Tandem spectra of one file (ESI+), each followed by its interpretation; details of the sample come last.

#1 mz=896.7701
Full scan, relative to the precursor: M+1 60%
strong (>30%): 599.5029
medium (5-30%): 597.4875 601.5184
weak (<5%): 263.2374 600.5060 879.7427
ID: [M+NH4]+ of TG 54:6, C57H98O6 (rule-based lipid annotation). Only the total of carbons and double bonds is known. Retention 695 s. Collision energy 23.
Peak formulas, by exact mass: m/z 263.2374 C18H31O+ | m/z 597.4875 C39H65O4+ | m/z 599.5029 C39H67O4+ | m/z 601.5184 C39H69O4+ | m/z 879.7427 C57H99O6+ (NH3 lost)

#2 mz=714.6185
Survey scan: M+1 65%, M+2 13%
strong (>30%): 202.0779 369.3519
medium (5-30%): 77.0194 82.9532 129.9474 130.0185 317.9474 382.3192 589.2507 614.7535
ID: [M+NH4]+ of CE 22:6, C49H76O2 (rule-based lipid annotation). The chain is known only by its carbons and double bonds. Retention 705 s. Collision energy 23.
Peak formulas, by exact mass: m/z 202.0779 C16H10+• | m/z 369.3519 C27H45+

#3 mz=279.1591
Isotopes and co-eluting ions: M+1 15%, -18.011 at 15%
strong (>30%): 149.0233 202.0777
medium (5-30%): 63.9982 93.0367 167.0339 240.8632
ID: C16H23O4+; most likely C16H22O4 as [M+H]+. No structure assigned. Likely class: Benzene and substituted derivatives. Estimated probability 0.95. Retention 660 s. Collision energy 23.
Ranked candidates for C16H22O4 [M+H]+: Diisobutyl phthalate, CC(C)COC(=O)c1ccccc1C(=O)OCC(C)C: 0.30 | Dibutyl phthalate, CCCCOC(=O)c1ccccc1C(=O)OCCCC: 0.08 | Octyl hydrogen phthalate, CCCCCCCCOC(=O)c1ccccc1C(=O)O: 0.06 | 2-Methyl butyl propyl phthalate, CCCOC(=O)c1ccccc1C(=O)OCC(C)CC: 0.04 | other: 0.52
Peak formulas, by exact mass: m/z 149.0233 C8H5O3+ | m/z 167.0339 C8H7O4+

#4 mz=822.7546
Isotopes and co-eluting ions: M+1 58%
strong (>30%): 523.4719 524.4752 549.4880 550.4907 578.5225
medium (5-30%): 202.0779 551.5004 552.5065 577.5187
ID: [M+NH4]+ of TG 48:1, C51H96O6 (rule-based lipid annotation). Only the total of carbons and double bonds is known. Retention 708 s. Collision energy 23.
Peak formulas, by exact mass: m/z 523.4719 C33H63O4+ | m/z 549.4880 C35H65O4+ | m/z 577.5187 C37H69O4+

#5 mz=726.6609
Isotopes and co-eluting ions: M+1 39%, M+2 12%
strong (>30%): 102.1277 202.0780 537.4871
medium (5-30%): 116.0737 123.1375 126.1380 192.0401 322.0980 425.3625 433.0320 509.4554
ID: The ion is C44H88NO6+. Likely class: Glycerolipids. Estimated probability 0.98. Retention 679 s. Collision energy 23.
Peak formulas, by exact mass: m/z 425.3625 C26H49O4+ | m/z 509.4554 C32H61O4+ | m/z 537.4871 C34H65O4+

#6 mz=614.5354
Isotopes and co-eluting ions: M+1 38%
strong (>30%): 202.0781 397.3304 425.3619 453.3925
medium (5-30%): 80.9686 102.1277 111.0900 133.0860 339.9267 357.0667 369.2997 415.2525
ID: C36H72NO6+; most likely C36H68O6 as [M+NH4]+. No structure assigned. Likely class: Glycerolipids. Estimated probability 0.97. Retention 599 s. Collision energy 23.
Peak formulas, by exact mass: m/z 369.2997 C22H41O4+ | m/z 397.3304 C24H45O4+ | m/z 425.3619 C26H49O4+ | m/z 453.3925 C28H53O4+

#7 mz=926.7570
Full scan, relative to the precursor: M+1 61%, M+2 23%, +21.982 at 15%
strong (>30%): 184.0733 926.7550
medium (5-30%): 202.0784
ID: Level 3: PC 46:2 | C54H104NO8P | [M+H]+. Only the total of carbons and double bonds is known. Retention 595 s. Collision energy 23.
Peak formulas, by exact mass: m/z 184.0733 C5H15NO4P+ | m/z 926.7550 precursor

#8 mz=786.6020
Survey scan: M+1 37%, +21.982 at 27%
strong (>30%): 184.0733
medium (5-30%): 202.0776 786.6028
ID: Level 3: PC 36:2 | C44H84NO8P | [M+H]+. Sum composition; the individual chains are not resolved. Retention 603 s. Collision energy 23.
Peak formulas, by exact mass: m/z 184.0733 C5H15NO4P+ | m/z 786.6028 precursor

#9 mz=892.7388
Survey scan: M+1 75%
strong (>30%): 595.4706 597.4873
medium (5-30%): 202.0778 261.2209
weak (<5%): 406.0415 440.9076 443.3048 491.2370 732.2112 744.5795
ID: triacylglycerol; TG 54:8; C57H94O6; [M+NH4]+. Retention 657 s. Collision energy 23.
Peak formulas, by exact mass: m/z 202.0778 C16H10+• | m/z 261.2209 C18H29O+ | m/z 595.4706 C39H63O4+ | m/z 597.4873 C39H65O4+

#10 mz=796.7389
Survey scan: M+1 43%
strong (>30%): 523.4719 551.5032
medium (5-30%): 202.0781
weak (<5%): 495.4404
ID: [M+NH4]+ of TG 46:0, C49H94O6 (rule-based lipid annotation). Only the total of carbons and double bonds is known. Retention 703 s. Collision energy 23.
Peak formulas, by exact mass: m/z 495.4404 C31H59O4+ | m/z 523.4719 C33H63O4+ | m/z 551.5032 C35H67O4+

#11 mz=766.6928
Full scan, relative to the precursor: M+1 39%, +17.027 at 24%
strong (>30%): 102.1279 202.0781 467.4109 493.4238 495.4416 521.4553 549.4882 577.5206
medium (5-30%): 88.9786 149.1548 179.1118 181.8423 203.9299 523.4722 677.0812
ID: The ion is C47H92NO6+. Likely class: Glycerolipids. Estimated probability 1.00. Retention 657 s. Collision energy 23.
Peak formulas, by exact mass: m/z 493.4238 C31H57O4+ | m/z 495.4416 C31H59O4+ | m/z 521.4553 C33H61O4+ | m/z 523.4722 C33H63O4+ | m/z 549.4882 C35H65O4+

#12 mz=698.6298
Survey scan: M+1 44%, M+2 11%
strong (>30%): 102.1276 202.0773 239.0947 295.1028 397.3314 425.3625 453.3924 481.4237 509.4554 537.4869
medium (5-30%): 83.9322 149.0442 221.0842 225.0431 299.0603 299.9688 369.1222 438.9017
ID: The ion is C42H84NO6+. Likely class: Glycerolipids. Estimated probability 0.99. Retention 588 s. Collision energy 23.
Peak formulas, by exact mass: m/z 149.0442 C5H9O5+ | m/z 397.3314 C24H45O4+ | m/z 425.3625 C26H49O4+ | m/z 453.3924 C28H53O4+ | m/z 481.4237 C30H57O4+ | m/z 509.4554 C32H61O4+ | m/z 537.4869 C34H65O4+

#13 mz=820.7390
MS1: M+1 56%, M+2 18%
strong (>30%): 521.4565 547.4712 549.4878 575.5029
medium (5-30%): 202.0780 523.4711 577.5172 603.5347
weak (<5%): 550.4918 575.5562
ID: triacylglycerol; TG 48:2; C51H94O6; [M+NH4]+. Sum composition; the individual chains are not resolved. Retention 688 s. Collision energy 23.
Peak formulas, by exact mass: m/z 521.4565 C33H61O4+ | m/z 523.4711 C33H63O4+ | m/z 547.4712 C35H63O4+ | m/z 549.4878 C35H65O4+ | m/z 575.5029 C37H67O4+ | m/z 577.5172 C37H69O4+ | m/z 603.5347 C39H71O4+

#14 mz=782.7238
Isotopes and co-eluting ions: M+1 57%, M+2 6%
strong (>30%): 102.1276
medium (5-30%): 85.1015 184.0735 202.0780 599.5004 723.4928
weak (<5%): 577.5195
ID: The ion is C48H96NO6+. Estimated probability 0.95. Retention 575 s. Collision energy 23.
Peak formulas, by exact mass: m/z 85.1015 C6H13+ | m/z 184.0735 C9H12O4+•

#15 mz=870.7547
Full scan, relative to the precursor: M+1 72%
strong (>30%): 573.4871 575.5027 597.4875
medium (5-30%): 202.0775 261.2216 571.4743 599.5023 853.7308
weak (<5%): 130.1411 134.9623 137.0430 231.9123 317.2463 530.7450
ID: Level 3: TG 52:5 | C55H96O6 | [M+NH4]+. Retention 682 s. Collision energy 23.
Peak formulas, by exact mass: m/z 202.0775 C16H10+• | m/z 261.2216 C18H29O+ | m/z 573.4871 C37H65O4+ | m/z 575.5027 C37H67O4+ | m/z 597.4875 C39H65O4+ | m/z 599.5023 C39H67O4+

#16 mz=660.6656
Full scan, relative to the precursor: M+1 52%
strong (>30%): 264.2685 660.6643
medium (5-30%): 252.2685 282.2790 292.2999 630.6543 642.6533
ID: The ion is C44H86NO2+. Likely class: Sphingolipids. Estimated probability 1.00. Retention 587 s. Collision energy 23.
Peak formulas, by exact mass: m/z 252.2685 C17H34N+ | m/z 264.2685 C18H34N+ | m/z 282.2790 C18H36NO+ | m/z 292.2999 C20H38N+ | m/z 630.6543 C43H84NO+ (CH2O lost) | m/z 642.6533 C44H84NO+ (H2O lost) | m/z 660.6643 precursor

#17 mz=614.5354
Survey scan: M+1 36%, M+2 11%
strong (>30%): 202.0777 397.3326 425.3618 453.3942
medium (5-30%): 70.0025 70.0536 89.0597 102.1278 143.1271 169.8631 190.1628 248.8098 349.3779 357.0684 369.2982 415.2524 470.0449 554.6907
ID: C36H72NO6+; most likely C36H68O6 as [M+NH4]+. No structure assigned. Likely class: Glycerolipids. Estimated probability 0.96. Retention 695 s. Collision energy 23.
Peak formulas, by exact mass: m/z 425.3618 C26H49O4+ | m/z 453.3942 C28H53O4+

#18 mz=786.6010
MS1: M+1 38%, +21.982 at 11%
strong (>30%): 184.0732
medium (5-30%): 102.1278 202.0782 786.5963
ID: Level 3: PC 36:2 | C44H84NO8P | [M+H]+. Retention 576 s. Collision energy 23.
Peak formulas, by exact mass: m/z 102.1278 C6H16N+ | m/z 184.0732 C5H15NO4P+ | m/z 786.5963 precursor

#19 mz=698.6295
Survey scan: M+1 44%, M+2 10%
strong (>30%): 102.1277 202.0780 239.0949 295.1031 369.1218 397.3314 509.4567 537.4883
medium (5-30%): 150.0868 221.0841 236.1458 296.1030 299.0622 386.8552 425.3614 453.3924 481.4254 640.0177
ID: The ion is C42H84NO6+. Likely class: Glycerolipids. Estimated probability 0.97. Retention 613 s. Collision energy 23.
Peak formulas, by exact mass: m/z 397.3314 C24H45O4+ | m/z 425.3614 C26H49O4+ | m/z 453.3924 C28H53O4+ | m/z 481.4254 C30H57O4+ | m/z 509.4567 C32H61O4+ | m/z 537.4883 C34H65O4+

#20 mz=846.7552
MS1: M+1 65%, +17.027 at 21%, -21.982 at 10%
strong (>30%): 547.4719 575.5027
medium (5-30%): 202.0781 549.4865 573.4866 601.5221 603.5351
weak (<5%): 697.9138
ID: triacylglycerol; TG 50:3; C53H96O6; [M+NH4]+. Only the total of carbons and double bonds is known. Retention 693 s. Collision energy 23.
Peak formulas, by exact mass: m/z 202.0781 C16H10+• | m/z 547.4719 C35H63O4+ | m/z 549.4865 C35H65O4+ | m/z 573.4866 C37H65O4+ | m/z 575.5027 C37H67O4+ | m/z 603.5351 C39H71O4+

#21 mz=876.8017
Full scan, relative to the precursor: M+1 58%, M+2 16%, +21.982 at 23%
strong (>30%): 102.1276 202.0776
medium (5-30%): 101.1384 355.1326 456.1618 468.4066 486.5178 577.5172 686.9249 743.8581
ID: The ion is C55H106NO6+. Likely class: Glycerolipids. Estimated probability 0.96. Retention 664 s. Collision energy 23.
Peak formulas, by exact mass: m/z 577.5172 C37H69O4+

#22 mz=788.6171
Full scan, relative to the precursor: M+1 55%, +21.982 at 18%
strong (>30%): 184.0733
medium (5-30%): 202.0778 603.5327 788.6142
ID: Lipid: PC 36:1 (C44H86NO8P, [M+H]+). Only the total of carbons and double bonds is known. Retention 584 s. Collision energy 23.
Peak formulas, by exact mass: m/z 184.0733 C5H15NO4P+ | m/z 603.5327 C39H71O4+ | m/z 788.6142 precursor

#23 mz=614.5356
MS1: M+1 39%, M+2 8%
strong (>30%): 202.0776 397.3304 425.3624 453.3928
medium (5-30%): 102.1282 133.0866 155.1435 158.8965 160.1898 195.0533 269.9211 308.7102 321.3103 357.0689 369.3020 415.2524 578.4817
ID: C36H72NO6+; most likely C36H68O6 as [M+NH4]+. No structure assigned. Likely class: Glycerolipids. Estimated probability 0.95. Retention 641 s. Collision energy 23.
Peak formulas, by exact mass: m/z 155.1435 C10H19O+ | m/z 397.3304 C24H45O4+ | m/z 425.3624 C26H49O4+ | m/z 453.3928 C28H53O4+

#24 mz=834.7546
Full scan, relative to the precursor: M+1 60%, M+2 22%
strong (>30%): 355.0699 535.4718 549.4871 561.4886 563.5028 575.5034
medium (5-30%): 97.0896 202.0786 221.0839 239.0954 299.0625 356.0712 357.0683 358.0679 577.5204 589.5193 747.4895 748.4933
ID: Lipid: TG 49:2 (C52H96O6, [M+NH4]+). Sum composition; the individual chains are not resolved. Retention 703 s. Collision energy 23.
Peak formulas, by exact mass: m/z 535.4718 C34H63O4+ | m/z 549.4871 C35H65O4+ | m/z 561.4886 C36H65O4+ | m/z 563.5028 C36H67O4+ | m/z 575.5034 C37H67O4+ | m/z 577.5204 C37H69O4+ | m/z 589.5193 C38H69O4+

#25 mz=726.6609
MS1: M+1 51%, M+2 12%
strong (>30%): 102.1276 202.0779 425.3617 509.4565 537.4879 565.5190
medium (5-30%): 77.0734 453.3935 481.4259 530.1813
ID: The ion is C44H88NO6+. Likely class: Glycerolipids. Estimated probability 0.99. Retention 626 s. Collision energy 23.
Peak formulas, by exact mass: m/z 425.3617 C26H49O4+ | m/z 453.3935 C28H53O4+ | m/z 481.4259 C30H57O4+ | m/z 509.4565 C32H61O4+ | m/z 537.4879 C34H65O4+ | m/z 565.5190 C36H69O4+

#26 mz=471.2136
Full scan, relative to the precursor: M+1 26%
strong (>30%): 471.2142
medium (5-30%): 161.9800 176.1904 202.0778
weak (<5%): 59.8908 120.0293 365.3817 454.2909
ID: Unknown. Retention 648 s. Collision energy 23.

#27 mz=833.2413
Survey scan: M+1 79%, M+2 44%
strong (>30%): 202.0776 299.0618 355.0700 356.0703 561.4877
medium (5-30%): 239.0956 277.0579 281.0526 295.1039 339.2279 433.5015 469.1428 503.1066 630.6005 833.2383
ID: No annotation. Retention 686 s. Collision energy 23.

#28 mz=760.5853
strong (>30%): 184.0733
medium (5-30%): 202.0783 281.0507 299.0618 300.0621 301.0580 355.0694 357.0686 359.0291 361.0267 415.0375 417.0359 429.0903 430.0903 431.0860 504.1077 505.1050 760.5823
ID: C42H83NO8P+; most likely C42H82NO8P as [M+H]+. No structure assigned. Likely class: Glycerophospholipids. Estimated probability 0.92. Retention 585 s. Collision energy 23.
Peak formulas, by exact mass: m/z 184.0733 C5H15NO4P+ | m/z 760.5823 precursor

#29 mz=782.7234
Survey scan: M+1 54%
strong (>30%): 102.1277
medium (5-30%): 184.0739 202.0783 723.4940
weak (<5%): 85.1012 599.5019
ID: The ion is C48H96NO6+. Estimated probability 0.95. Retention 597 s. Collision energy 23.
Peak formulas, by exact mass: m/z 85.1012 C6H13+

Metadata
Species: Homo sapiens
MS platform: Thermo Orbitrap Exploris 240
Study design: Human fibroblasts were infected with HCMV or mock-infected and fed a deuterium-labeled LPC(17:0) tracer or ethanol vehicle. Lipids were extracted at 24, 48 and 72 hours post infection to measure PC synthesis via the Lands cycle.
Material: cultured fibroblast cells
Time: 48 hours post infection
Treatment: HCMV infection (TB40/E-GFP)
Strain: HFF-hTERT fibroblasts
Run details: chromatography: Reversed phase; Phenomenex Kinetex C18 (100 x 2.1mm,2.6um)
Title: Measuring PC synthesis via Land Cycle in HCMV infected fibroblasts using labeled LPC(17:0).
